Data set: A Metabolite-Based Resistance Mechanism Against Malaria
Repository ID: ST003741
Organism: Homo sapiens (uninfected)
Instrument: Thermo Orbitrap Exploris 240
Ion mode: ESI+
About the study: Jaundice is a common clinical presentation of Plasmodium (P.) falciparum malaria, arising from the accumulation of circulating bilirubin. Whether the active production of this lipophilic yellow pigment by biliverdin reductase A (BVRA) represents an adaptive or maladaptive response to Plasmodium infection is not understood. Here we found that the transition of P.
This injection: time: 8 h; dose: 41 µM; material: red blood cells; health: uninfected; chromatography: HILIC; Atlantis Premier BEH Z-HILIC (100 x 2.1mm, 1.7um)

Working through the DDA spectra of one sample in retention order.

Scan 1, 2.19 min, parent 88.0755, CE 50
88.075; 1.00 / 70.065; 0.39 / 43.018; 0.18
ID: Composition C4H10NO+; not identified further. Possibly formed in the source.
Assigned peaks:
  43.018: C2H3O+ (loss of C2H7N)
  70.065: C4H8N+ (loss of H2O)
  88.075: C4H10NO+ precursor

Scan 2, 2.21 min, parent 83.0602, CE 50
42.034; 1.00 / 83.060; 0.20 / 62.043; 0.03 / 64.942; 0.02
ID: Composition C4H7N2+; not identified further.
Assigned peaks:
  42.034: C2H4N+ (loss of C2H3N)
  83.060: C4H7N2+ precursor

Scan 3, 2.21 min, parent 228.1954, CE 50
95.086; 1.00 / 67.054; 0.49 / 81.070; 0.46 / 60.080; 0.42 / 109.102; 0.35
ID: Composition C13H26NO2+; not identified further.
Assigned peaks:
  60.080: C3H10N+ (loss of C10H16O2)
  67.054: C5H7+ (loss of C8H19NO2)
  81.070: C6H9+ (loss of C7H17NO2)
  95.086: C7H11+ (loss of C6H15NO2)
  109.102: C8H13+ (loss of C5H13NO2)

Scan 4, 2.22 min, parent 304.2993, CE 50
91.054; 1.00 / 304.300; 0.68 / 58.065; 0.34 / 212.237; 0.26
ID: [M]+ of C21H38N: Benzododecinium, CCCCCCCCCCCC[N+](C)(C)Cc1ccccc1, or an isomer much like it. Likely class: Benzene and substituted derivatives.
Assigned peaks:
  58.065: C3H8N+
  91.054: C7H7+
  212.237: C14H30N+ (loss of C7H8)
  304.300: C21H38N+ precursor
Structure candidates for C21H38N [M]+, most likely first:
  Benzododecinium, CCCCCCCCCCCC[N+](C)(C)Cc1ccccc1, p=0.97
  none of these, p=0.03

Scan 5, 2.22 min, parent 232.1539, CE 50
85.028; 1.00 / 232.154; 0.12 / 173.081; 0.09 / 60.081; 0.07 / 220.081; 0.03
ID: Composition C11H22NO4+; not identified further.
Assigned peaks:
  60.081: C3H10N+ (loss of C8H12O4)
  85.028: C4H5O2+ (loss of C7H17NO2)
  173.081: C8H13O4+ (loss of C3H9N)
  232.154: C11H22NO4+ precursor

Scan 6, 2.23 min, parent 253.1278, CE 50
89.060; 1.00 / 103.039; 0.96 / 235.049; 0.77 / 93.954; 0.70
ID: Composition C10H21O7+; not identified further.
Assigned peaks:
  89.060: C4H9O2+ (loss of C6H12O5)
  103.039: C4H7O3+ (loss of C6H14O4)
Structure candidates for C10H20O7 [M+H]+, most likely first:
  O=C(CO)OCCOCCOCCOCCO, p=0.28
  CC(=O)OC(O)COCCOCCOCCO, p=0.04
  none of these, p=0.68

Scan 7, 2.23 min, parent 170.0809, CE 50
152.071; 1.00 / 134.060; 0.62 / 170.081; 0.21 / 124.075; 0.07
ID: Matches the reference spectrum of pyridoxine. Formula C8H11NO3, ion [M+H]+, structure c1(C)ncc(CO)c(CO)c1O. Class: Organoheterocyclic compounds > Pyridines and derivatives.
Assigned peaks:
  124.075: C7H10NO+ (loss of CH2O2)
  134.060: C8H8NO+ (loss of 2 H2O)
  152.071: C8H10NO2+ (loss of H2O)
  170.081: C8H12NO3+ precursor

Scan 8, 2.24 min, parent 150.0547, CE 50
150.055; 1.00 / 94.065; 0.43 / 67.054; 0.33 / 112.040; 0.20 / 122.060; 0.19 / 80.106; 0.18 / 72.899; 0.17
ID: Composition C8H8NO2+; not identified further.
Assigned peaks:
  67.054: C5H7+ (loss of C3HNO2)
  94.065: C6H8N+ (loss of C2O2)
  112.040: C5H6NO2+ (loss of C3H2)
  122.060: C7H8NO+ (loss of CO)
  150.055: C8H8NO2+ precursor

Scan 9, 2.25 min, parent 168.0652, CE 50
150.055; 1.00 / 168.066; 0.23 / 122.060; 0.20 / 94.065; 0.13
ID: C8H10NO3+; most likely C8H9NO3 as [M+H]+. No structure assigned.
Assigned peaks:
  94.065: C6H8N+ (loss of C2H2O3)
  122.060: C7H8NO+ (loss of CH2O2)
  150.055: C8H8NO2+ (loss of H2O)
  168.066: C8H10NO3+ precursor
Structure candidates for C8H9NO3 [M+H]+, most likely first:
  Pyridoxal, Cc1ncc(CO)c(C=O)c1O, p=0.15
  none of these, p=0.85

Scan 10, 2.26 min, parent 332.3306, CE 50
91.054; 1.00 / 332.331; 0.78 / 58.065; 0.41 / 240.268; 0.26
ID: [M]+ of C23H42N: Benzyl-dimethyl-tetradecylammonium, CCCCCCCCCCCCCC[N+](C)(C)Cc1ccccc1, or an isomer much like it. Likely class: Benzene and substituted derivatives.
Assigned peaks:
  58.065: C3H8N+
  91.054: C7H7+
  240.268: C16H34N+ (loss of C7H8)
  332.331: C23H42N+ precursor
Structure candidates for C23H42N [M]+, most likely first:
  Benzyl-dimethyl-tetradecylammonium, CCCCCCCCCCCCCC[N+](C)(C)Cc1ccccc1, p=0.97
  none of these, p=0.03

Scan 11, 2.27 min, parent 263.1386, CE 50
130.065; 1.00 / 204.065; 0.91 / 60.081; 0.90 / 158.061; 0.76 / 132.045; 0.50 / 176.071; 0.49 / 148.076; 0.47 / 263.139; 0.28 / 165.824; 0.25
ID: Composition C14H19N2O3+; not identified further.
Assigned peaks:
  60.081: C3H10N+
  130.065: C9H8N+ (loss of C5H11NO3)
  132.045: C8H6NO+ (loss of C6H13NO2)
  148.076: C9H10NO+ (loss of C5H9NO2)
  158.061: C10H8NO+ (loss of C4H11NO2)
  176.071: C10H10NO2+ (loss of C4H9NO)
  204.065: C11H10NO3+ (loss of C3H9N)
  263.139: C14H19N2O3+ precursor

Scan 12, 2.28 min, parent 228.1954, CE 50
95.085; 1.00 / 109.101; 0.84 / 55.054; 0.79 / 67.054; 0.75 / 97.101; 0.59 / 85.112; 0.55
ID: Composition C13H26NO2+; not identified further.
Assigned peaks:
  55.054: C4H7+ (loss of C9H19NO2)
  67.054: C5H7+ (loss of C8H19NO2)
  95.085: C7H11+ (loss of C6H15NO2)
  97.101: C7H13+ (loss of C6H13NO2)
  109.101: C8H13+ (loss of C5H13NO2)
